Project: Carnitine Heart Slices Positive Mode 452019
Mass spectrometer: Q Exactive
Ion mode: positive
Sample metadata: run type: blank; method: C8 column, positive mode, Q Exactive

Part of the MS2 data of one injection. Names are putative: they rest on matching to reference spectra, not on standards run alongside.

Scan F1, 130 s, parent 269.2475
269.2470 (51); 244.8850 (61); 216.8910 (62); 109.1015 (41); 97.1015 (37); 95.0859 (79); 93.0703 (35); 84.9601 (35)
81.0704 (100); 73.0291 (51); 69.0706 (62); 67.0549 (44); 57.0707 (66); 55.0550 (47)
The ion is C17H33O2+.
Peak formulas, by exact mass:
  55.0550: C4H7+
  57.0707: C4H9+
  67.0549: C5H7+
  69.0706: C5H9+
  73.0291: C3H5O2+
  81.0704: C6H9+
  93.0703: C7H9+
  95.0859: C7H11+
  97.1015: C7H13+
  109.1015: C8H13+
  269.2470: precursor

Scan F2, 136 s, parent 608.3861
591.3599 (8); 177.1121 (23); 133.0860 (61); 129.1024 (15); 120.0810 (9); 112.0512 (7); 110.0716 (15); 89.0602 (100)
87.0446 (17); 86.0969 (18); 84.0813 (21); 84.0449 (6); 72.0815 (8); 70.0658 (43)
The ion is C26H58NO14+.
Peak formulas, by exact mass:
  87.0446: C4H7O2+
  89.0602: C4H9O2+
  133.0860: C6H13O3+
  177.1121: C8H17O4+
  591.3599: C26H55O14+

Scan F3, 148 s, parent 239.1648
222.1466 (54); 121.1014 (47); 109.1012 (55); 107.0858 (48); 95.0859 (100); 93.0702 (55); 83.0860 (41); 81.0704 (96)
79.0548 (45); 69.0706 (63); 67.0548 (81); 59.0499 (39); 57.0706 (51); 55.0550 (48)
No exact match. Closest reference: FA 18:3;O ([M+H]+ 295.2268), shifted by -56.0626 (-C4H8). (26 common, 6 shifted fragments) That gives C14H22O3 ([M+H]+). The scaffold is a hypothesis.
Peak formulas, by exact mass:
  55.0550: C4H7+
  57.0706: C4H9+
  67.0548: C5H7+
  69.0706: C5H9+
  79.0548: C6H7+
  81.0704: C6H9+
  83.0860: C6H11+
  93.0702: C7H9+
  95.0859: C7H11+
  107.0858: C8H11+
  109.1012: C8H13+
  121.1014: C9H13+

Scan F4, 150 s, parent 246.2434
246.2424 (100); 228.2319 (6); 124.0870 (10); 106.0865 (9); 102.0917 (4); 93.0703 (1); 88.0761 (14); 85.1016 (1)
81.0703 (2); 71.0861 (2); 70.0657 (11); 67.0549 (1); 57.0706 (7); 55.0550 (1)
The ion is C14H32NO2+.
Peak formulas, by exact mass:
  55.0550: C4H7+
  57.0706: C4H9+
  67.0549: C5H7+
  71.0861: C5H11+
  81.0703: C6H9+
  85.1016: C6H13+
  93.0703: C7H9+
  228.2319: C14H30NO+
  246.2424: precursor

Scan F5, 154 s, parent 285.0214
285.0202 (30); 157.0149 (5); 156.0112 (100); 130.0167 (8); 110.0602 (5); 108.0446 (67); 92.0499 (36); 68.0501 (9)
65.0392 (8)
[M+H]+ of Sulfachloropyridazine (C10H9ClN4O2S); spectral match. Nc1ccc(S(=O)(=O)Nc2ccc(Cl)nn2)cc1 The isomer Sulfaclozine (Nc1ccc(S(=O)(=O)Nc2cncc(Cl)n2)cc1) fits about as well.
Peak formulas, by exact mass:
  65.0392: C5H5+
  68.0501: C4H6N+
  92.0499: C6H6N+
  108.0446: C6H6NO+
  110.0602: C6H8NO+
  130.0167: C4H5ClN3+
  156.0112: C6H6NO2S+
  285.0202: precursor

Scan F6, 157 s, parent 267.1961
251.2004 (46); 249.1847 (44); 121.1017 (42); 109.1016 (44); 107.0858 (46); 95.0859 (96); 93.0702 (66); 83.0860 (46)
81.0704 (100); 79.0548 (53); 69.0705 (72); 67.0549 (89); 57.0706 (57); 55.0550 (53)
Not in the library, but it fragments like FA 18:3;O offset by -28.0313 = -C2H4. 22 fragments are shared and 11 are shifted. Likely C16H26O3, observed as [M+H]+. Most simply C2H4 fewer (chain two carbons shorter), position undetermined. Treat the relationship as a lead only.
Peak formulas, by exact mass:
  55.0550: C4H7+
  57.0706: C4H9+
  67.0549: C5H7+
  69.0705: C5H9+
  79.0548: C6H7+
  81.0704: C6H9+
  83.0860: C6H11+
  93.0702: C7H9+
  95.0859: C7H11+
  107.0858: C8H11+
  109.1016: C8H13+
  121.1017: C9H13+
  249.1847: C16H25O2+

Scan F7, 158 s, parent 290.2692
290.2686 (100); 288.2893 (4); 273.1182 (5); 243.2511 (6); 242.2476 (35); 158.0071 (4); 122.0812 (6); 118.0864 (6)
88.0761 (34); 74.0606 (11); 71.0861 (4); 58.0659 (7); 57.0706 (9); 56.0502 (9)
The ion is C16H36NO3+.
Peak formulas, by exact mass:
  56.0502: C3H6N+
  57.0706: C4H9+
  58.0659: C3H8N+
  71.0861: C5H11+
  74.0606: C3H8NO+
  88.0761: C4H10NO+
  118.0864: C5H12NO2+
  122.0812: C4H12NO3+
  242.2476: C15H32NO+
  290.2686: precursor

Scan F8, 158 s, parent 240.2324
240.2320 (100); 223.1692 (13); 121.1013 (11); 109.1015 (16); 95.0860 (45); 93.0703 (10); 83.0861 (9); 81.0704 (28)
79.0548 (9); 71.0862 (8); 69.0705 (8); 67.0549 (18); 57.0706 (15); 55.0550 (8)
The ion is C15H30NO+.
Peak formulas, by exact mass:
  55.0550: C4H7+
  57.0706: C4H9+
  67.0549: C5H7+
  69.0705: C5H9+
  71.0862: C5H11+
  79.0548: C6H7+
  81.0704: C6H9+
  83.0861: C6H11+
  93.0703: C7H9+
  95.0860: C7H11+
  109.1015: C8H13+
  121.1013: C9H13+
  240.2320: precursor

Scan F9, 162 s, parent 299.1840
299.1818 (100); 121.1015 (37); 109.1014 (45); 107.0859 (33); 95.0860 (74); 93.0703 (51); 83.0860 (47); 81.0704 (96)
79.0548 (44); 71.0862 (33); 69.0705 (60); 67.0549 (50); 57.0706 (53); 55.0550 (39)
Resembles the [M+H]+ spectrum of 1,5,9-trihydroxy-5,7,7-trimethyl-4,5a,6,8,8a,9-hexahydro-1H-azuleno[5,6-c]furan-3-one (CC1(C)CC2C(O)C3=C(CC(C)(O)C2C1)C(=O)OC3O, m/z 283.1540); the precursor differs by +CH4. 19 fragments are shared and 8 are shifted. Formula C16H26O5, [M+H]+. The link is tentative.
Peak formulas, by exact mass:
  55.0550: C4H7+
  57.0706: C4H9+
  67.0549: C5H7+
  69.0705: C5H9+
  71.0862: C5H11+
  79.0548: C6H7+
  81.0704: C6H9+
  83.0860: C6H11+
  93.0703: C7H9+
  95.0860: C7H11+
  107.0859: C8H11+
  109.1014: C8H13+
  121.1015: C9H13+

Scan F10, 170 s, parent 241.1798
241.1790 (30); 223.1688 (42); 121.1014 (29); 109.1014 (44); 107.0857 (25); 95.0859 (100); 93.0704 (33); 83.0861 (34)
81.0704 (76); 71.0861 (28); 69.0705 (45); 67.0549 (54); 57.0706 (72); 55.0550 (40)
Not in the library, but it fragments like FA 18:3;O offset by -54.0470 = -C4H6. (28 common, 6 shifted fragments) That gives C14H24O3 ([M+H]+). Treat the relationship as a lead only.
Peak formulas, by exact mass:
  55.0550: C4H7+
  57.0706: C4H9+
  67.0549: C5H7+
  69.0705: C5H9+
  71.0861: C5H11+
  81.0704: C6H9+
  83.0861: C6H11+
  93.0704: C7H9+
  95.0859: C7H11+
  107.0857: C8H11+
  109.1014: C8H13+
  121.1014: C9H13+
  223.1688: C14H23O2+
  241.1790: precursor

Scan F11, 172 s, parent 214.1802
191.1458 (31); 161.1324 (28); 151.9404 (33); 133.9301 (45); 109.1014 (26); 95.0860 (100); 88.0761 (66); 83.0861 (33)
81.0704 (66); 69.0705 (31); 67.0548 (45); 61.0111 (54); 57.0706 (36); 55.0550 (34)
The ion is C12H24NO2+.
Peak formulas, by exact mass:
  55.0550: C4H7+
  57.0706: C4H9+
  67.0548: C5H7+
  69.0705: C5H9+
  81.0704: C6H9+
  83.0861: C6H11+
  95.0860: C7H11+
  109.1014: C8H13+
  161.1324: C12H17+

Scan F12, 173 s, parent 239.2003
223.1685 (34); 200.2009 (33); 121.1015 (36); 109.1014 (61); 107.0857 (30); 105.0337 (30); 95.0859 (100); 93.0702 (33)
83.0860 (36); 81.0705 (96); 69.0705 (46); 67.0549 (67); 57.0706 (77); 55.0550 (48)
Likely formula C15H26O2 ([M+H]+, ion C15H27O2+).
Peak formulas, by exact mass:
  55.0550: C4H7+
  57.0706: C4H9+
  67.0549: C5H7+
  69.0705: C5H9+
  81.0705: C6H9+
  83.0860: C6H11+
  93.0702: C7H9+
  95.0859: C7H11+
  107.0857: C8H11+
  109.1014: C8H13+
  121.1015: C9H13+

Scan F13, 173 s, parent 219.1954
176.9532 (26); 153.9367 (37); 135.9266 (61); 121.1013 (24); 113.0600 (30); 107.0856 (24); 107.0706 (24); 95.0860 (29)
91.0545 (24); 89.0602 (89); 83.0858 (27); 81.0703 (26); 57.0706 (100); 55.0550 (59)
Likely formula C12H26O3 ([M+H]+, ion C12H27O3+).
Peak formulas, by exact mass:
  55.0550: C4H7+
  57.0706: C4H9+
  81.0703: C6H9+
  83.0858: C6H11+
  95.0860: C7H11+
  107.0706: C4H11O3+
  107.0856: C8H11+
  121.1013: C9H13+
Possible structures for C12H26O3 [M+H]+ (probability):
  1-[2-(2-butoxyethoxy)ethoxy]butane, CCCCOCCOCCOCCCC 48%
  other 52%

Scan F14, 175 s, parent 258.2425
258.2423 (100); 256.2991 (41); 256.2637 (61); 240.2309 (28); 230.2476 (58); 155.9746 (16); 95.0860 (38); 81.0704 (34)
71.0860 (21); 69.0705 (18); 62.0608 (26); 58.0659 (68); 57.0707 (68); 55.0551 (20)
The ion is C15H32NO2+.
Peak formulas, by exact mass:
  55.0551: C4H7+
  57.0707: C4H9+
  69.0705: C5H9+
  71.0860: C5H11+
  81.0704: C6H9+
  95.0860: C7H11+
  230.2476: C14H32NO+
  258.2423: precursor

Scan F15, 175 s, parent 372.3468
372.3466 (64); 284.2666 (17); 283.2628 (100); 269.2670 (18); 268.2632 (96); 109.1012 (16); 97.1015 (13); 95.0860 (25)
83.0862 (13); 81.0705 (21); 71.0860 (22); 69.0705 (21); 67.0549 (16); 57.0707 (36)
The ion is C22H46NO3+.
Peak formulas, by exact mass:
  57.0707: C4H9+
  67.0549: C5H7+
  69.0705: C5H9+
  71.0860: C5H11+
  81.0705: C6H9+
  83.0862: C6H11+
  95.0860: C7H11+
  97.1015: C7H13+
  109.1012: C8H13+
  268.2632: C17H34NO+
  283.2628: C18H35O2+
  372.3466: precursor

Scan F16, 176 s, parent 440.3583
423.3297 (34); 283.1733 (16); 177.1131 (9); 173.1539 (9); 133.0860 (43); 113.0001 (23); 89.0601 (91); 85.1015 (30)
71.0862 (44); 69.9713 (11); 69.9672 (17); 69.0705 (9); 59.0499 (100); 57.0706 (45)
Likely formula C22H46O7 ([M+NH4]+, ion C22H50NO7+).
Peak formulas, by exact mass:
  57.0706: C4H9+
  59.0499: C3H7O+
  69.0705: C5H9+
  71.0862: C5H11+
  85.1015: C6H13+
  89.0601: C4H9O2+
  133.0860: C6H13O3+
  173.1539: C10H21O2+
  177.1131: C8H17O4+
Possible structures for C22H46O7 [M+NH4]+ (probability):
  CCCCCCCCCCOCCOCCOCCOCCOCCOCCO 44%
  CC(C)CCCCCCCOCCOCCOCCOCCOCCOCCO 7%
  other 49%

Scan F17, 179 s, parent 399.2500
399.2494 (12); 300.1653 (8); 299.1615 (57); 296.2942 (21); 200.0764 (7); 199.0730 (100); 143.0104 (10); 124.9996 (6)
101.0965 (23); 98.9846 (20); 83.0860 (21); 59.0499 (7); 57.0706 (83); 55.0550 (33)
Neutral formula C18H39O7P ([M+H]+); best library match Tri(butoxyethyl)phosphate, SMILES CCCCOCCOP(=O)(OCCOCCCC)OCCOCCCC.
Peak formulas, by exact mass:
  55.0550: C4H7+
  57.0706: C4H9+
  59.0499: C3H7O+
  83.0860: C6H11+
  98.9846: H4O4P+
  101.0965: C6H13O+
  124.9996: C2H6O4P+
  143.0104: C2H8O5P+
  199.0730: C6H16O5P+
  299.1615: C12H28O6P+
  399.2494: precursor

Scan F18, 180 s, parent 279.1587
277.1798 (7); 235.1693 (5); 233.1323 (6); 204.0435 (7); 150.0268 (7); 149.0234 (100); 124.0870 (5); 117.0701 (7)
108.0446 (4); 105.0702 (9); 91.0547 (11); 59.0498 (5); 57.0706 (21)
The ion is C16H23O4+.
Peak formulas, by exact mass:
  57.0706: C4H9+
  59.0498: C3H7O+
  91.0547: C7H7+
  105.0702: C8H9+
  117.0701: C9H9+
  149.0234: C8H5O3+
  235.1693: C15H23O2+
Possible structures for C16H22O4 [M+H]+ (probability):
  Dibutyl phthalate, CCCCOC(=O)c1ccccc1C(=O)OCCCC 15%
  O=C1CCC2(CC1)OOC1(O2)C2CC3CC(C2)CC1C3 13%
  Diisobutyl phthalate, CC(C)COC(=O)c1ccccc1C(=O)OCC(C)C 10%
  Butyl isobutyl phthalate, CCCCOC(=O)c1ccccc1C(=O)OCC(C)C 3%
  other 59%

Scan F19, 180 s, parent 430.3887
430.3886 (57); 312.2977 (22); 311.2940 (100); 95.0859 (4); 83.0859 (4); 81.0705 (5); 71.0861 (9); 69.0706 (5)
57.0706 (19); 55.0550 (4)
The ion is C25H52NO4+. Class: Fatty Acyls.
Peak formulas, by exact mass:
  55.0550: C4H7+
  57.0706: C4H9+
  69.0706: C5H9+
  71.0861: C5H11+
  81.0705: C6H9+
  83.0859: C6H11+
  95.0859: C7H11+
  311.2940: C20H39O2+
  430.3886: precursor

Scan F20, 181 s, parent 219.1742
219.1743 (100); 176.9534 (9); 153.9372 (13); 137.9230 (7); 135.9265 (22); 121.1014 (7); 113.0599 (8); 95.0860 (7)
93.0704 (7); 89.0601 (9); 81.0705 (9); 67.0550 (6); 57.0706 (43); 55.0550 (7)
The ion is C15H23O+.
Peak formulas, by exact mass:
  55.0550: C4H7+
  57.0706: C4H9+
  67.0550: C5H7+
  81.0705: C6H9+
  93.0704: C7H9+
  95.0860: C7H11+
  121.1014: C9H13+
  219.1743: precursor

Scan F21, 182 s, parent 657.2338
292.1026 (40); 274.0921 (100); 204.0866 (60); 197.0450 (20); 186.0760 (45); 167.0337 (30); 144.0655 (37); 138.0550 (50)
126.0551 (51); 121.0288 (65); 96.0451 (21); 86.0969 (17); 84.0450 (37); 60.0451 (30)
The ion is C25H41N2O18+.
Peak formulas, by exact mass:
  60.0451: C2H6NO+
  84.0450: C4H6NO+
  86.0969: C5H12N+
  96.0451: C5H6NO+
  121.0288: C7H5O2+
  126.0551: C6H8NO2+
  138.0550: C7H8NO2+
  144.0655: C6H10NO3+
  167.0337: C8H7O4+
  186.0760: C8H12NO4+
  197.0450: C9H9O5+
  204.0866: C8H14NO5+
  274.0921: C11H16NO7+
  292.1026: C11H18NO8+

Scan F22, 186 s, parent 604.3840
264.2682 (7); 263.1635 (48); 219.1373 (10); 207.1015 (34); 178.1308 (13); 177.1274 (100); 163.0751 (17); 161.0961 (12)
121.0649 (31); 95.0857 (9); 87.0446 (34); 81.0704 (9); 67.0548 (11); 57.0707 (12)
Cc1cc(CCC(=O)OCCOCCOCCOC(=O)CCc2cc(C)c(O)c(C(C)(C)C)c2)cc(C(C)(C)C)c1O or a close isomer (C34H50O8, [M+NH4]+).
Peak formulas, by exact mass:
  57.0707: C4H9+
  67.0548: C5H7+
  81.0704: C6H9+
  87.0446: C4H7O2+
  95.0857: C7H11+
  121.0649: C8H9O+
  161.0961: C11H13O+
  163.0751: C10H11O2+
  177.1274: C12H17O+
  207.1015: C12H15O3+
  264.2682: C18H34N+
Possible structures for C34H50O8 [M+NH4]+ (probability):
  Cc1cc(CCC(=O)OCCOCCOCCOC(=O)CCc2cc(C)c(O)c(C(C)(C)C)c2)cc(C(C)(C)C)c1O 41%
  other 59%

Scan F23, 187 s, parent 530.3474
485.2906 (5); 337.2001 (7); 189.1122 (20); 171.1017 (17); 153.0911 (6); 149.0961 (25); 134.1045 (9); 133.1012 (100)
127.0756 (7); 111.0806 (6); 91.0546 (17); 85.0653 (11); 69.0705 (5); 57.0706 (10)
Likely formula C31H44O6 ([M+NH4]+, ion C31H48NO6+). Class: Benzene and substituted derivatives.
Peak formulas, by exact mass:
  57.0706: C4H9+
  69.0705: C5H9+
  85.0653: C5H9O+
  91.0546: C7H7+
  111.0806: C7H11O+
  127.0756: C7H11O2+
  133.1012: C10H13+
  149.0961: C10H13O+
  153.0911: C9H13O2+
  171.1017: C9H15O3+
  189.1122: C9H17O4+
  485.2906: C29H41O6+

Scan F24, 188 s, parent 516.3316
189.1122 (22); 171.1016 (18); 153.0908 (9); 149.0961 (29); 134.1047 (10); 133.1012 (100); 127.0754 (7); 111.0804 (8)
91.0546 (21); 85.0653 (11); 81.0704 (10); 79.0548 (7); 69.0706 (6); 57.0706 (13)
Tentative composition C30H46NO6+.
Peak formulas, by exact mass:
  57.0706: C4H9+
  69.0706: C5H9+
  79.0548: C6H7+
  81.0704: C6H9+
  85.0653: C5H9O+
  91.0546: C7H7+
  111.0804: C7H11O+
  127.0754: C7H11O2+
  133.1012: C10H13+
  149.0961: C10H13O+
  153.0908: C9H13O2+
  171.1016: C9H15O3+
  189.1122: C9H17O4+

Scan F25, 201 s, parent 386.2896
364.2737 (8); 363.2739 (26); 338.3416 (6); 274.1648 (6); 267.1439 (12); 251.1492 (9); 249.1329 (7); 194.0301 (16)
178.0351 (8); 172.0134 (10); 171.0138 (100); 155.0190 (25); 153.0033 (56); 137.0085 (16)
No annotation.

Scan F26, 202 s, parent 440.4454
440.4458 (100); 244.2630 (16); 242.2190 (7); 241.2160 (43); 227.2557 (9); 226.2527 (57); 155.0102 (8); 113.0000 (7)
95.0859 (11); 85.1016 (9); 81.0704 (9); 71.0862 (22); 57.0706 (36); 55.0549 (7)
Likely formula C28H57NO2 ([M+H]+, ion C28H58NO2+).
Peak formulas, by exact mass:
  55.0549: C4H7+
  57.0706: C4H9+
  71.0862: C5H11+
  81.0704: C6H9+
  85.1016: C6H13+
  95.0859: C7H11+
  226.2527: C15H32N+
  241.2160: C15H29O2+
  440.4458: precursor

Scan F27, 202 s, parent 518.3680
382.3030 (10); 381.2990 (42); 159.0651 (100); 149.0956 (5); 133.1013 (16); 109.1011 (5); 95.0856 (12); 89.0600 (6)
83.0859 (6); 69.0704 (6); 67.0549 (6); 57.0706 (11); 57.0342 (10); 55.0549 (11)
Likely formula C27H48O8 ([M+NH4]+, ion C27H52NO8+).
Peak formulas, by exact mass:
  55.0549: C4H7+
  57.0342: C3H5O+
  57.0706: C4H9+
  67.0549: C5H7+
  69.0704: C5H9+
  83.0859: C6H11+
  95.0856: C7H11+
  109.1011: C8H13+
  133.1013: C10H13+
  149.0956: C10H13O+
  159.0651: C7H11O4+
Possible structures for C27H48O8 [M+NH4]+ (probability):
  2,3-diacetyloxypropyl 12-acetyloxyoctadecanoate, CCCCCCC(CCCCCCCCCCC(=O)OCC(COC(C)=O)OC(C)=O)OC(C)=O 45%
  1,3-diacetyloxypropan-2-yl 12-acetyloxyoctadecanoate, CCCCCCC(CCCCCCCCCCC(=O)OC(COC(C)=O)COC(C)=O)OC(C)=O 7%
  CCCCCCCC(CCCCCCCCCC(=O)OCC(COC(C)=O)OC(C)=O)OC(C)=O 6%
  2,3-diacetyloxypropyl 9-acetyloxyoctadecanoate, CCCCCCCCCC(CCCCCCCC(=O)OCC(COC(C)=O)OC(C)=O)OC(C)=O 4%
  1,3-diacetyloxypropan-2-yl 10-acetyloxyoctadecanoate, CCCCCCCCC(CCCCCCCCC(=O)OC(COC(C)=O)COC(C)=O)OC(C)=O 3%
  other 35%

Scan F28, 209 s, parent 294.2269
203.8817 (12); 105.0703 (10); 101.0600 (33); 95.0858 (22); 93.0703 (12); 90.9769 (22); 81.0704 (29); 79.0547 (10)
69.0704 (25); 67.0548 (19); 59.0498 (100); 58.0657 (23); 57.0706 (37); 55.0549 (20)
The ion is C14H32NO5+.
Peak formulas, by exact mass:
  55.0549: C4H7+
  57.0706: C4H9+
  59.0498: C3H7O+
  67.0548: C5H7+
  69.0704: C5H9+
  79.0547: C6H7+
  81.0704: C6H9+
  93.0703: C7H9+
  95.0858: C7H11+
  101.0600: C5H9O2+
  105.0703: C8H9+

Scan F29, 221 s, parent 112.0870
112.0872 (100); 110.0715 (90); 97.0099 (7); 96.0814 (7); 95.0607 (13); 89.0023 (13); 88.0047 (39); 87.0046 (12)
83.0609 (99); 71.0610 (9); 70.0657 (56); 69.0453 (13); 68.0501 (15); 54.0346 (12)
Likely formula C5H9N3 ([M+H]+, ion C5H10N3+).
Peak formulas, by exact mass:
  54.0346: C3H4N+
  68.0501: C4H6N+
  69.0453: C3H5N2+
  70.0657: C4H8N+
  71.0610: C3H7N2+
  83.0609: C4H7N2+
  95.0607: C5H7N2+
  112.0872: precursor

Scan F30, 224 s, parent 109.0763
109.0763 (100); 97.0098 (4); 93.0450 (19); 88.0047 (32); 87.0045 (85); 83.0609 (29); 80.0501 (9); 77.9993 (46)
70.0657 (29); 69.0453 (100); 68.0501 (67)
The ion is C6H9N2+.
Peak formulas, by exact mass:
  68.0501: C4H6N+
  69.0453: C3H5N2+
  70.0657: C4H8N+
  80.0501: C5H6N+
  83.0609: C4H7N2+
  93.0450: C5H5N2+
  109.0763: precursor

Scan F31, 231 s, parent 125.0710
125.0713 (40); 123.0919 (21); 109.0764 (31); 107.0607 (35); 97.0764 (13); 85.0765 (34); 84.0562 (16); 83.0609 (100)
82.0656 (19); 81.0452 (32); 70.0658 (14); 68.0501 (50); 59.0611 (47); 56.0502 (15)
The ion is C6H9N2O+.
Peak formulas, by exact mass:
  56.0502: C3H6N+
  59.0611: C2H7N2+
  68.0501: C4H6N+
  70.0658: C4H8N+
  81.0452: C4H5N2+
  82.0656: C5H8N+
  83.0609: C4H7N2+
  97.0764: C5H9N2+
  107.0607: C6H7N2+
  125.0713: precursor

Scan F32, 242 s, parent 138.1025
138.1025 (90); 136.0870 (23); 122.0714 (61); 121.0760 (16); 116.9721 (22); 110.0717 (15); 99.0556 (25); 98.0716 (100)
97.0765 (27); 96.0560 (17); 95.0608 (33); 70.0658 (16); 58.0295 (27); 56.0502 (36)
The ion is C7H12N3+.
Peak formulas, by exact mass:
  56.0502: C3H6N+
  70.0658: C4H8N+
  95.0608: C5H7N2+
  96.0560: C4H6N3+
  97.0765: C5H9N2+
  98.0716: C4H8N3+
  110.0717: C5H8N3+
  121.0760: C7H9N2+
  122.0714: C6H8N3+
  138.1025: precursor

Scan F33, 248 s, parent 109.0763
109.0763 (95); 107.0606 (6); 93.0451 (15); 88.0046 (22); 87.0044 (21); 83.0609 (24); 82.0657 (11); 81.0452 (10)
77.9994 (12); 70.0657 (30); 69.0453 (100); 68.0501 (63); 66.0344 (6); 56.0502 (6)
The ion is C6H9N2+.
Peak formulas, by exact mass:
  56.0502: C3H6N+
  66.0344: C4H4N+
  68.0501: C4H6N+
  69.0453: C3H5N2+
  70.0657: C4H8N+
  81.0452: C4H5N2+
  82.0657: C5H8N+
  83.0609: C4H7N2+
  93.0451: C5H5N2+
  109.0763: precursor
